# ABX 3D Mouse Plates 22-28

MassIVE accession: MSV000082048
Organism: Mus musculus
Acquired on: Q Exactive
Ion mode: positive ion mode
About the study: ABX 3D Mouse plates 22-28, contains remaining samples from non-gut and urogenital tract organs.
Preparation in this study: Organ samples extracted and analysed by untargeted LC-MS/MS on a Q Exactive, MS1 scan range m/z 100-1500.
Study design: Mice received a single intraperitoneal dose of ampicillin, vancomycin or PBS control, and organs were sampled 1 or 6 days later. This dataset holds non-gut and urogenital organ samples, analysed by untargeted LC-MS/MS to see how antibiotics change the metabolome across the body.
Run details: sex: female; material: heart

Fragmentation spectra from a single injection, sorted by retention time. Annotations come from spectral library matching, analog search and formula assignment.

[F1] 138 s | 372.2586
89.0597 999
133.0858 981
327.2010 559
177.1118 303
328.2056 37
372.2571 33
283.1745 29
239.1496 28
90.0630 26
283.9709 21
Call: C16H38NO8+; most likely C16H34O8 as [M+NH4]+. No structure assigned. Class: Organooxygen compounds.
Candidates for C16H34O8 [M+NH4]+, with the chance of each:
  CCOCCOCCOCCOCCOCCOCCOCCO (0.20)
  something else (0.80)
Fragment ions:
  89.0597: C4H9O2+
  133.0858: C6H13O3+
  177.1118: C8H17O4+
  327.2010: C14H31O8+
  372.2571: C16H38NO8+ precursor

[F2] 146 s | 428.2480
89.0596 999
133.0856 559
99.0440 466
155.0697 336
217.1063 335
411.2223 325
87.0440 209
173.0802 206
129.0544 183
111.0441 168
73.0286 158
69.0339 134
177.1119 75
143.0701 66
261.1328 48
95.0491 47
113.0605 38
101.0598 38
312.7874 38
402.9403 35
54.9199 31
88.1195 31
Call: C18H38NO10+; most likely C18H34O10 as [M+NH4]+. No structure assigned.
Fragment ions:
  69.0339: C4H5O+
  73.0286: C3H5O2+
  87.0440: C4H7O2+
  89.0596: C4H9O2+
  95.0491: C6H7O+
  99.0440: C5H7O2+
  111.0441: C6H7O2+
  129.0544: C6H9O3+
  133.0856: C6H13O3+
  143.0701: C7H11O3+
  155.0697: C8H11O3+
  173.0802: C8H13O4+
  177.1119: C8H17O4+
  217.1063: C10H17O5+
  411.2223: C18H35O10+

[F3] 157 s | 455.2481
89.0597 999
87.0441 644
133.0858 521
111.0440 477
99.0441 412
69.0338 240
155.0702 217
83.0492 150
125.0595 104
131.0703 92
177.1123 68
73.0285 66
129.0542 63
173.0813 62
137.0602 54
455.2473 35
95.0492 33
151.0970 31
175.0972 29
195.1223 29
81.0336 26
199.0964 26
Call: Composition C20H39O11+; not identified further.
Fragment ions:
  69.0338: C4H5O+
  73.0285: C3H5O2+
  83.0492: C5H7O+
  87.0441: C4H7O2+
  89.0597: C4H9O2+
  99.0441: C5H7O2+
  111.0440: C6H7O2+
  125.0595: C7H9O2+
  129.0542: C6H9O3+
  131.0703: C6H11O3+
  133.0858: C6H13O3+
  137.0602: C8H9O2+
  155.0702: C8H11O3+
  173.0813: C8H13O4+
  177.1123: C8H17O4+
  455.2473: C20H39O11+ precursor

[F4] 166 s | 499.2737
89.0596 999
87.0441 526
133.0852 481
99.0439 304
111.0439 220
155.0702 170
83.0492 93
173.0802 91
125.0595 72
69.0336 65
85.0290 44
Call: Composition C22H43O12+; not identified further.
Fragment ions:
  69.0336: C4H5O+
  83.0492: C5H7O+
  85.0290: C4H5O2+
  87.0441: C4H7O2+
  89.0596: C4H9O2+
  99.0439: C5H7O2+
  111.0439: C6H7O2+
  125.0595: C7H9O2+
  133.0852: C6H13O3+
  155.0702: C8H11O3+
  173.0802: C8H13O4+

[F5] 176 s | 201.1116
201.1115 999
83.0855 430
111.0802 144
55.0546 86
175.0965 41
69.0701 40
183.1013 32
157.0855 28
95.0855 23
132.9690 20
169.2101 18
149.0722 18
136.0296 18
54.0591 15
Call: Composition C10H17O4+; not identified further. Possibly formed in the source.
Fragment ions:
  55.0546: C4H7+
  69.0701: C5H9+
  83.0855: C6H11+
  95.0855: C7H11+
  111.0802: C7H11O+
  157.0855: C8H13O3+
  175.0965: C8H15O4+
  183.1013: C10H15O3+
  201.1115: C10H17O4+ precursor

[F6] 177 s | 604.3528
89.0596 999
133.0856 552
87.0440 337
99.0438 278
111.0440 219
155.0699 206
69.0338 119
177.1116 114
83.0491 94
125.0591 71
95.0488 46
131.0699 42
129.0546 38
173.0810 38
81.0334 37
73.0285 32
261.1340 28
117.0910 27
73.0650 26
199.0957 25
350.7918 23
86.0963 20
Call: C26H54NO14+; most likely C26H50O14 as [M+NH4]+. No structure assigned.
Fragment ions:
  69.0338: C4H5O+
  83.0491: C5H7O+
  87.0440: C4H7O2+
  89.0596: C4H9O2+
  95.0488: C6H7O+
  99.0438: C5H7O2+
  111.0440: C6H7O2+
  125.0591: C7H9O2+
  131.0699: C6H11O3+
  133.0856: C6H13O3+
  155.0699: C8H11O3+
  177.1116: C8H17O4+

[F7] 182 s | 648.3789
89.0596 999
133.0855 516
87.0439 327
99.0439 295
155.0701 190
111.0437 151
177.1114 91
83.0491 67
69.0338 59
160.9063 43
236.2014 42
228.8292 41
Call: C28H58NO15+; most likely C28H54O15 as [M+NH4]+. No structure assigned.
Candidates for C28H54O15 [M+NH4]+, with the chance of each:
  OCCOCCOCCOCCOCCOCCOC1COC2C(OCCOCCOCCOCCOCCO)COC12 (in silico) (0.14)
  something else (0.86)
Fragment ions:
  69.0338: C4H5O+
  83.0491: C5H7O+
  87.0439: C4H7O2+
  89.0596: C4H9O2+
  99.0439: C5H7O2+
  111.0437: C6H7O2+
  133.0855: C6H13O3+
  155.0701: C8H11O3+
  177.1114: C8H17O4+
  236.2014: C15H26NO+

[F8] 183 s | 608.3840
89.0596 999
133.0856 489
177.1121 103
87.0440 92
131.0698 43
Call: Level 3: C26H54O14 | [M+NH4]+ | HO-PEG13-OH or isomer | OCCOCCOCCOCCOCCOCCOCCOCCOCCOCCOCCOCCOCCO.
Fragment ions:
  87.0440: C4H7O2+
  89.0596: C4H9O2+
  133.0856: C6H13O3+
  177.1121: C8H17O4+

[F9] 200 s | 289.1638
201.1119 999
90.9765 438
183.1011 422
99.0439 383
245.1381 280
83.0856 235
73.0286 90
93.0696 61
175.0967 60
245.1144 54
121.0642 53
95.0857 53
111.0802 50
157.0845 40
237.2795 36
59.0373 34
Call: C14H25O6+; most likely C14H24O6 as [M+H]+. No structure assigned.
Candidates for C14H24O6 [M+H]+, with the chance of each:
  O=C1CCCCCCC(=O)OCCOCCOCCO1 (in silico) (0.16)
  something else (0.84)
Fragment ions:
  73.0286: C3H5O2+
  83.0856: C6H11+
  93.0696: C7H9+
  95.0857: C7H11+
  99.0439: C5H7O2+
  111.0802: C7H11O+
  121.0642: C8H9O+
  175.0967: C8H15O4+
  183.1011: C10H15O3+
  201.1119: C10H17O4+
  245.1381: C12H21O5+

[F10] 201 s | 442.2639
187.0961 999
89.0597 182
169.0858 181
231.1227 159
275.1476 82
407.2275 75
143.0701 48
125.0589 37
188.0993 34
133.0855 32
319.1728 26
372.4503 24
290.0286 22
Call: C19H40NO10+; most likely C19H36O10 as [M+NH4]+. No structure assigned.
Candidates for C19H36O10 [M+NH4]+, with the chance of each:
  O=C(O)CCCCCC(=O)OCCOCCOCCOCCOCCOCCO (in silico) (0.16)
  something else (0.84)
Fragment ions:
  89.0597: C4H9O2+
  143.0701: C7H11O3+
  169.0858: C9H13O3+
  187.0961: C9H15O4+
  231.1227: C11H19O5+
  407.2275: C19H35O9+

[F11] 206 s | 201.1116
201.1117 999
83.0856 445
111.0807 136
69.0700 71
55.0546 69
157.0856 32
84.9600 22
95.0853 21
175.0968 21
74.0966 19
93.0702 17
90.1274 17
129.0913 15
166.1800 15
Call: Composition C10H17O4+; not identified further.
Fragment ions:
  55.0546: C4H7+
  69.0700: C5H9+
  83.0856: C6H11+
  95.0853: C7H11+
  111.0807: C7H11O+
  157.0856: C8H13O3+
  175.0968: C8H15O4+
  201.1117: C10H17O4+ precursor

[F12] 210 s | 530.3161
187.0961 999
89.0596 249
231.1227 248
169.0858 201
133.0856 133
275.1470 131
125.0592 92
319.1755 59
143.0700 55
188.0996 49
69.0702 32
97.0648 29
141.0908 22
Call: C23H48NO12+; most likely C23H44O12 as [M+NH4]+. No structure assigned.
Candidates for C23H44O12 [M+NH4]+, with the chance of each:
  O=C(O)CCCCCC(=O)OCCOCCOCCOCCOCCOCCOCCOCCO (in silico) (0.16)
  something else (0.84)
Fragment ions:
  89.0596: C4H9O2+
  125.0592: C7H9O2+
  133.0856: C6H13O3+
  143.0700: C7H11O3+
  169.0858: C9H13O3+
  187.0961: C9H15O4+
  231.1227: C11H19O5+

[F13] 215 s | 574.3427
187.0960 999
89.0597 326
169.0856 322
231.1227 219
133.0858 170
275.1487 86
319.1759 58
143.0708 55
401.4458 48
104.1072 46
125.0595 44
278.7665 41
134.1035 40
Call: C25H52NO13+; most likely C25H48O13 as [M+NH4]+. No structure assigned.
Candidates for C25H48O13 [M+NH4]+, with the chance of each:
  O=C(O)CCCCCC(=O)OCCOCCOCCOCCOCCOCCOCCOCCOCCO (in silico) (0.19)
  something else (0.81)
Fragment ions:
  89.0597: C4H9O2+
  125.0595: C7H9O2+
  133.0858: C6H13O3+
  143.0708: C7H11O3+
  169.0856: C9H13O3+
  187.0960: C9H15O4+
  231.1227: C11H19O5+
  275.1487: C13H23O6+

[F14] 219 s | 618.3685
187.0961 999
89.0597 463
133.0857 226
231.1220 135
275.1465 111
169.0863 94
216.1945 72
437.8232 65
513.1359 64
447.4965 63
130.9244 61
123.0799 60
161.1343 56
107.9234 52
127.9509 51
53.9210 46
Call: C27H56NO14+; most likely C27H52O14 as [M+NH4]+. No structure assigned.
Candidates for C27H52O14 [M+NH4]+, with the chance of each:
  O=C(O)CCCCCC(=O)OCCOCCOCCOCCOCCOCCOCCOCCOCCOCCO (in silico) (0.16)
  something else (0.84)
Fragment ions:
  89.0597: C4H9O2+
  123.0799: C8H11O+
  133.0857: C6H13O3+
  169.0863: C9H13O3+
  187.0961: C9H15O4+
  216.1945: C12H26NO2+
  231.1220: C11H19O5+

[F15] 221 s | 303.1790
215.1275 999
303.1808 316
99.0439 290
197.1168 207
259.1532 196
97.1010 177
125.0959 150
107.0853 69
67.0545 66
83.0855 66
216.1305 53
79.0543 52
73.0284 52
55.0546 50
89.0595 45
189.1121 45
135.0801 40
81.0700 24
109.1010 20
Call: C15H27O6+; most likely C15H26O6 as [M+H]+. No structure assigned.
Candidates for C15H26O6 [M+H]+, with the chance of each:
  O=C1CCCCCCCC(=O)OCCOCCOCCO1 (in silico) (0.17)
  something else (0.83)
Fragment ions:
  55.0546: C4H7+
  67.0545: C5H7+
  73.0284: C3H5O2+
  79.0543: C6H7+
  83.0855: C6H11+
  89.0595: C4H9O2+
  97.1010: C7H13+
  99.0439: C5H7O2+
  107.0853: C8H11+
  125.0959: C8H13O+
  135.0801: C9H11O+
  189.1121: C9H17O4+
  197.1168: C11H17O3+
  215.1275: C11H19O4+
  259.1532: C13H23O5+
  303.1808: C15H27O6+ precursor

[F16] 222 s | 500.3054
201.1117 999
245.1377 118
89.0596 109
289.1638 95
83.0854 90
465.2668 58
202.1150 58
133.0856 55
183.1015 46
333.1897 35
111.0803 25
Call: C22H46NO11+; most likely C22H42O11 as [M+NH4]+. No structure assigned.
Fragment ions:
  83.0854: C6H11+
  89.0596: C4H9O2+
  133.0856: C6H13O3+
  183.1015: C10H15O3+
  201.1117: C10H17O4+
  245.1377: C12H21O5+

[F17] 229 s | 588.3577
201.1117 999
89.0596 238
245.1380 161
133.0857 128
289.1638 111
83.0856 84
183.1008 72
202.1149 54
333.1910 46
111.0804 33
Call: C26H54NO13+; most likely C26H50O13 as [M+NH4]+. No structure assigned. Class: Fatty Acyls.
Candidates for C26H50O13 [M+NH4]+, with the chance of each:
  O=C(CCCCCCC(=O)OCCOCCOCCOCCOCCO)OCCOCCOCCOCCO (in silico) (0.19)
  something else (0.81)
Fragment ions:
  83.0856: C6H11+
  89.0596: C4H9O2+
  133.0857: C6H13O3+
  183.1008: C10H15O3+
  201.1117: C10H17O4+
  245.1380: C12H21O5+
  289.1638: C14H25O6+

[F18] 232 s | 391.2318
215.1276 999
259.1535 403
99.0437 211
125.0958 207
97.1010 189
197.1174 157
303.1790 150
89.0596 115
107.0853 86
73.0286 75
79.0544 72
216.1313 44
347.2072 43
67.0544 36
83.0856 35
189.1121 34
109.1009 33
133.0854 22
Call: C19H35O8+; most likely C19H34O8 as [M+H]+. No structure assigned.
Candidates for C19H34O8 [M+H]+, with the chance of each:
  O=C1CCCCCCCC(=O)OCCOCCOCCOCCOCCO1 (in silico) (0.19)
  something else (0.81)
Fragment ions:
  73.0286: C3H5O2+
  79.0544: C6H7+
  89.0596: C4H9O2+
  97.1010: C7H13+
  99.0437: C5H7O2+
  107.0853: C8H11+
  125.0958: C8H13O+
  197.1174: C11H17O3+
  215.1276: C11H19O4+
  259.1535: C13H23O5+
  303.1790: C15H27O6+
  347.2072: C17H31O7+

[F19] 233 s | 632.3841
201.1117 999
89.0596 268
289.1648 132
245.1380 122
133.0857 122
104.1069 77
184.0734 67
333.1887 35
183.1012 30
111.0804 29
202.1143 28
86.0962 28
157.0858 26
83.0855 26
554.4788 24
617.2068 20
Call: C28H58NO14+; most likely C28H54O14 as [M+NH4]+. No structure assigned.
Candidates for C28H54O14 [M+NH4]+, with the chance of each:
  O=C(CCCCCCC(=O)OCCOCCOCCOCCOCCO)OCCOCCOCCOCCOCCO (in silico) (0.13)
  O=C(O)CCCCCCC(=O)OCCOCCOCCOCCOCCOCCOCCOCCOCCOCCO (in silico) (0.06)
  something else (0.81)
Fragment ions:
  89.0596: C4H9O2+
  133.0857: C6H13O3+
  201.1117: C10H17O4+
  245.1380: C12H21O5+
  289.1648: C14H25O6+

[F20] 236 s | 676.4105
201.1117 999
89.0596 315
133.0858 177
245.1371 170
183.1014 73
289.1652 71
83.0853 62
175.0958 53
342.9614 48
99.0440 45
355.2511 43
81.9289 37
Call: C30H62NO15+; most likely C30H58O15 as [M+NH4]+. No structure assigned.
Candidates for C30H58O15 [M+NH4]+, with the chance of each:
  O=C(O)CCCCCCC(=O)OCCOCCOCCOCCOCCOCCOCCOCCOCCOCCOCCO (in silico) (0.07)
  O=C(CCCCCCC(=O)OCCOCCOCCOCCOCCOCCO)OCCOCCOCCOCCOCCO (in silico) (0.04)
  something else (0.89)
Fragment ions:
  83.0853: C6H11+
  89.0596: C4H9O2+
  99.0440: C5H7O2+
  133.0858: C6H13O3+
  175.0958: C8H15O4+
  183.1014: C10H15O3+
  201.1117: C10H17O4+
  245.1371: C12H21O5+
  289.1652: C14H25O6+

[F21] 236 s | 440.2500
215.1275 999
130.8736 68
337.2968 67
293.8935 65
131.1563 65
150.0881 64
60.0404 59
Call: No confident match or formula.

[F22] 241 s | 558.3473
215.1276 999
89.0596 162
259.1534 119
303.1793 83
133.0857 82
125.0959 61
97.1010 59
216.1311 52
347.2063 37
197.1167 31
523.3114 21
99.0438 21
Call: C25H52NO12+; most likely C25H48O12 as [M+NH4]+. No structure assigned.
Candidates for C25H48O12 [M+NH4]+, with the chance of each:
  O=C(O)CCCCCCCC(=O)OCCOCCOCCOCCOCCOCCOCCOCCO (in silico) (0.13)
  O=C(CCCCCCCC(=O)OCCOCCOCCOCCO)OCCOCCOCCOCCO (in silico) (0.09)
  something else (0.78)
Fragment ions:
  89.0596: C4H9O2+
  97.1010: C7H13+
  125.0959: C8H13O+
  133.0857: C6H13O3+
  215.1276: C11H19O4+
  259.1534: C13H23O5+
  303.1793: C15H27O6+

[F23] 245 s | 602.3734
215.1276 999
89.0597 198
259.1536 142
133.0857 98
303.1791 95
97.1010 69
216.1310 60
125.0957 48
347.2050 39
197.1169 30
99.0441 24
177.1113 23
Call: C27H56NO13+; most likely C27H52O13 as [M+NH4]+. No structure assigned.
Candidates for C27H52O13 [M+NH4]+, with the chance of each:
  O=C(O)CCCCCCCC(=O)OCCOCCOCCOCCOCCOCCOCCOCCOCCO (in silico) (0.15)
  O=C(CCCCCCCC(=O)OCCOCCOCCOCCOCCO)OCCOCCOCCOCCO (in silico) (0.07)
  something else (0.78)
Fragment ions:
  89.0597: C4H9O2+
  97.1010: C7H13+
  125.0957: C8H13O+
  133.0857: C6H13O3+
  215.1276: C11H19O4+
  259.1536: C13H23O5+
  303.1791: C15H27O6+

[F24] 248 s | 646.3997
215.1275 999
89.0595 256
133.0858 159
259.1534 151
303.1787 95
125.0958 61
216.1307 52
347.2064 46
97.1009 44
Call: C29H60NO14+; most likely C29H56O14 as [M+NH4]+. No structure assigned.
Candidates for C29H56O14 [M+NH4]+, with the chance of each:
  O=C(O)CCCCCCCC(=O)OCCOCCOCCOCCOCCOCCOCCOCCOCCOCCO (in silico) (0.16)
  something else (0.84)
Fragment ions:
  89.0595: C4H9O2+
  97.1009: C7H13+
  125.0958: C8H13O+
  133.0858: C6H13O3+
  215.1275: C11H19O4+
  259.1534: C13H23O5+
  303.1787: C15H27O6+
  347.2064: C17H31O7+

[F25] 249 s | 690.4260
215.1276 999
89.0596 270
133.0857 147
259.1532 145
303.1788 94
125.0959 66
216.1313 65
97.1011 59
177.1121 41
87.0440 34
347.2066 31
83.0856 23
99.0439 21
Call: C31H64NO15+; most likely C31H60O15 as [M+NH4]+. No structure assigned.
Candidates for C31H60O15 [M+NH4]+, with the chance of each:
  O=C(O)CCCCCCCC(=O)OCCOCCOCCOCCOCCOCCOCCOCCOCCOCCOCCO (in silico) (0.20)
  something else (0.80)
Fragment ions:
  89.0596: C4H9O2+
  97.1011: C7H13+
  125.0959: C8H13O+
  133.0857: C6H13O3+
  177.1121: C8H17O4+
  215.1276: C11H19O4+
  259.1532: C13H23O5+
  303.1788: C15H27O6+

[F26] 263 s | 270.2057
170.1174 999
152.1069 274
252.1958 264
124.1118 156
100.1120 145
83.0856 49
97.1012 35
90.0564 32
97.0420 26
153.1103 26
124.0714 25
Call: C15H28NO3+; most likely C15H27NO3 as [M+H]+. No structure assigned.
Fragment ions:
  83.0856: C6H11+
  100.1120: C6H14N+
  124.1118: C8H14N+
  152.1069: C9H14NO+
  170.1174: C9H16NO2+
  252.1958: C15H26NO2+
